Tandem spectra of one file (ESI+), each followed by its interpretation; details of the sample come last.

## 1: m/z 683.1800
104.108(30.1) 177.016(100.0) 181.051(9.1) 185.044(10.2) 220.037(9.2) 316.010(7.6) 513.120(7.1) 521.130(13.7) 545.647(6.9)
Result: C28H36NaO18+; most likely C28H36O18 as [M+Na]+. No structure assigned. Likely class: Tannins. This ion alone may not settle the call. Confidence 0.91. Eluted at 2.1 min.
Peaks:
  m/z 177.016 C7H6NaO4+
  m/z 181.051 C9H9O4+
  m/z 185.044 C8H9O5+

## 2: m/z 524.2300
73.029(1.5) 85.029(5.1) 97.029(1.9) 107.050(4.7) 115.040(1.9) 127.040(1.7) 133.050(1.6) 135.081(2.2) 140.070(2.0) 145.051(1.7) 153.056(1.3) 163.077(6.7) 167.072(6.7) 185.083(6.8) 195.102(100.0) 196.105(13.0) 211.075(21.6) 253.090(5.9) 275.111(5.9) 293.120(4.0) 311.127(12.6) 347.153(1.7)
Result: C22H38NO13+; most likely C22H34O13 as [M+NH4]+. No structure assigned. Confidence 0.95. Eluted at 1.8 min.
Peaks:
  m/z 85.029 C4H5O2+
  m/z 107.050 C7H7O+
  m/z 195.102 C11H15O3+
  m/z 211.075 C14H11O2+
  m/z 253.090 C9H17O8+
  m/z 275.111 C12H19O7+

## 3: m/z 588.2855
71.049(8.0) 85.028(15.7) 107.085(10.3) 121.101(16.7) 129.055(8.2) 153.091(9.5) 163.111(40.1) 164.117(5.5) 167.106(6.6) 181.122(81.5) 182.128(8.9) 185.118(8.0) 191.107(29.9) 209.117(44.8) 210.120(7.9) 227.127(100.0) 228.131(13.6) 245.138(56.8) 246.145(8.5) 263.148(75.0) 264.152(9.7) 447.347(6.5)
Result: The ion is C24H46NO15+. Confidence 0.93. Eluted at 2.1 min.
Peaks:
  m/z 71.049 C4H7O+
  m/z 85.028 C4H5O2+
  m/z 107.085 C8H11+
  m/z 121.101 C9H13+
  m/z 129.055 C6H9O3+
  m/z 153.091 C9H13O2+
  m/z 163.111 C11H15O+
  m/z 167.106 C10H15O2+
  m/z 181.122 C11H17O2+
  m/z 185.118 C10H17O3+
  m/z 191.107 C12H15O2+
  m/z 209.117 C12H17O3+
  m/z 227.127 C12H19O4+
  m/z 245.138 C12H21O5+
  m/z 263.148 C12H23O6+

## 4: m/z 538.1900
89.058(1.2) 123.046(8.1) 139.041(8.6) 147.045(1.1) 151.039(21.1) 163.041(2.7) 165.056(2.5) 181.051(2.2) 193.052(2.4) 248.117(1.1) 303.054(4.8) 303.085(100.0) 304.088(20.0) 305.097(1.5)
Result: Not annotated. Eluted at 1.3 min.

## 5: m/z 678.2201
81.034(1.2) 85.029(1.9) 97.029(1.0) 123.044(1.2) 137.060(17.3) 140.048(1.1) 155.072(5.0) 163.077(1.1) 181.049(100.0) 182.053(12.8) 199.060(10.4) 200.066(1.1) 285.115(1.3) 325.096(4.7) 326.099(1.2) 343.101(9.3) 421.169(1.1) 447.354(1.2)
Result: C28H40NO18+; most likely C28H36O18 as [M+NH4]+. No structure assigned. Likely class: Tannins. Confidence 0.98. Eluted at 2.1 min.
Peaks:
  m/z 137.060 C8H9O2+
  m/z 181.049 C9H9O4+
  m/z 199.060 C9H11O5+
  m/z 343.101 C15H19O9+

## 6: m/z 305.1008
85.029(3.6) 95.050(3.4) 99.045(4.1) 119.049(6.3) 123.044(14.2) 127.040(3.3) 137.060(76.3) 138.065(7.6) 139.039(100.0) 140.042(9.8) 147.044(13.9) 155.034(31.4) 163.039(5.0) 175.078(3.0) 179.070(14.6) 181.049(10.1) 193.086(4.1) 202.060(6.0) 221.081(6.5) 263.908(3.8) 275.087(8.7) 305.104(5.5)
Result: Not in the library, but it fragments like Afzelechin (Oc1ccc(C2Oc3cc(O)cc(O)c3CC2O)cc1) offset by +30.0106 = +CH2O. So [M+H]+ of C16H16O6. The scaffold is a hypothesis. Eluted at 2.0 min.
Peaks:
  m/z 95.050 C6H7O+
  m/z 123.044 C7H7O2+
  m/z 127.040 C6H7O3+
  m/z 137.060 C8H9O2+
  m/z 139.039 C7H7O3+
  m/z 147.044 C9H7O2+
  m/z 163.039 C9H7O3+
  m/z 179.070 C10H11O3+
  m/z 193.086 C11H13O3+
  m/z 221.081 C12H13O4+
  m/z 305.104 C16H17O6+ (precursor)

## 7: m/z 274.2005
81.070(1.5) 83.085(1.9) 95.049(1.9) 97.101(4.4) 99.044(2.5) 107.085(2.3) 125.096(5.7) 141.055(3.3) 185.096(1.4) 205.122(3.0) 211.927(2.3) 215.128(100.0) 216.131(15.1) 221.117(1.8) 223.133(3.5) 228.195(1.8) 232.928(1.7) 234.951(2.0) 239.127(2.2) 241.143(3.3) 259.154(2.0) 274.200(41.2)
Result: C14H28NO4+; most likely C14H28NO4 as [M]+. No structure assigned. Likely class: Organonitrogen compounds. Confidence 0.95. Eluted at 2.1 min.
Peaks:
  m/z 97.101 C7H13+
  m/z 125.096 C8H13O+
  m/z 215.128 C11H19O4+
  m/z 274.200 C14H28NO4+ (precursor)
Structure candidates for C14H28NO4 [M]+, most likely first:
  2-(8-carboxyoctanoyloxy)ethyl-trimethylazanium, C[N+](C)(C)CCOC(=O)CCCCCCCC(=O)O (in silico) (21%)
  none of these (79%)

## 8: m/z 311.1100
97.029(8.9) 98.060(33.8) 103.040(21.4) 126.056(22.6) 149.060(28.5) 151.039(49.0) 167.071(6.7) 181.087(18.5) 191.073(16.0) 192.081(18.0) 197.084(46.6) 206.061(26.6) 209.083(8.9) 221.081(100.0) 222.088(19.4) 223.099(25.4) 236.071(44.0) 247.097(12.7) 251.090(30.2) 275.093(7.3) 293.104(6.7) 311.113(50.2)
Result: The ion is C15H19O7+. Confidence 0.99. Eluted at 1.6 min.
Peaks:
  m/z 97.029 C5H5O2+
  m/z 103.040 C4H7O3+
  m/z 149.060 C9H9O2+
  m/z 151.039 C8H7O3+
  m/z 167.071 C9H11O3+
  m/z 181.087 C10H13O3+
  m/z 221.081 C12H13O4+
  m/z 247.097 C14H15O4+
  m/z 251.090 C13H15O5+
  m/z 275.093 C15H15O5+
  m/z 293.104 C15H17O6+
  m/z 311.113 C15H19O7+ (precursor)

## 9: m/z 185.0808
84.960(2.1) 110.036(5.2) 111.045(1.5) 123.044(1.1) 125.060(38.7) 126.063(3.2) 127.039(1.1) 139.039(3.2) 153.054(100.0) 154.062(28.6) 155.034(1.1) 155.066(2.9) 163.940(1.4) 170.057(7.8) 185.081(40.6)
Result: [M+H]+, C9H12O4, COc1cc(O)cc(OC)c1OC, 3,4,5-Trimethoxyphenol [level 2]. Belongs to Benzenoids > Phenols. Eluted at 1.6 min.
Peaks:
  m/z 111.045 C6H7O2+
  m/z 123.044 C7H7O2+
  m/z 125.060 C7H9O2+
  m/z 127.039 C6H7O3+
  m/z 139.039 C7H7O3+
  m/z 153.054 C8H9O3+
  m/z 155.034 C7H7O4+
  m/z 185.081 C9H13O4+ (precursor)

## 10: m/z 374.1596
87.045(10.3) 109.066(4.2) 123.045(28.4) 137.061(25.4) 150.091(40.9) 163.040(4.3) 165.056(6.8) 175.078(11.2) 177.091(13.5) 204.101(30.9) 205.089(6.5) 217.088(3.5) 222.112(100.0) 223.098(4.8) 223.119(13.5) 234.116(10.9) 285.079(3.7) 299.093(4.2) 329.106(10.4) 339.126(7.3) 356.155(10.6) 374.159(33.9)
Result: C20H24NO6+; most likely C20H23NO6 as [M+H]+. No structure assigned. Likely class: Flavonoids. Confidence 0.95. Eluted at 1.9 min.
Peaks:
  m/z 87.045 C4H7O2+
  m/z 109.066 C7H9O+
  m/z 150.091 C9H12NO+
  m/z 177.091 C11H13O2+
  m/z 204.101 C12H14NO2+
  m/z 222.112 C12H16NO3+
  m/z 299.093 C17H15O5+
  m/z 374.159 C20H24NO6+ (precursor)
Structure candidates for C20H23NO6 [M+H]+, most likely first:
  Oc1ccc(C2Oc3cc(O)c(C4CCCCN4)c(O)c3CC2O)cc1O (in silico) (8%)
  Oc1ccc(C2Oc3c(c(O)cc(O)c3C3CCCCN3)CC2O)cc1O (in silico) (4%)
  none of these (88%)

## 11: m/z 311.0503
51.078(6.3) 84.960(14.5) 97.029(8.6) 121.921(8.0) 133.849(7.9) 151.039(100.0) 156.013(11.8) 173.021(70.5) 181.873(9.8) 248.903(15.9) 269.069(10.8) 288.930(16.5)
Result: Unknown. Eluted at 1.4 min.

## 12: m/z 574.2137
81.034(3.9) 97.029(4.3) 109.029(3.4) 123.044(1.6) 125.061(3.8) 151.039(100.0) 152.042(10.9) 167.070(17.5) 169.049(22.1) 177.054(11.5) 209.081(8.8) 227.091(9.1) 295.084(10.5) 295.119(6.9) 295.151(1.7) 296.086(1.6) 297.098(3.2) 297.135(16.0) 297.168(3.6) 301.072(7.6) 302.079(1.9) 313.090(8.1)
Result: C25H36NO14+; most likely C25H32O14 as [M+NH4]+. No structure assigned. Likely class: Tannins. Confidence 0.96. Eluted at 1.9 min.
Peaks:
  m/z 97.029 C5H5O2+
  m/z 151.039 C8H7O3+
  m/z 167.070 C9H11O3+
  m/z 169.049 C8H9O4+
  m/z 177.054 C10H9O3+
  m/z 209.081 C11H13O4+
  m/z 227.091 C11H15O5+
  m/z 295.119 C15H19O6+
  m/z 297.135 C15H21O6+
  m/z 301.072 C16H13O6+
  m/z 313.090 C14H17O8+

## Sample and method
Source: Homo sapiens
Instrument: Q Exactive
Preparation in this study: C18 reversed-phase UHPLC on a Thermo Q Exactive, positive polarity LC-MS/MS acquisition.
Material: feces
Method: C18 RP-UHPLC, positive mode, Q Exactive
Study: ONR HumanStudy
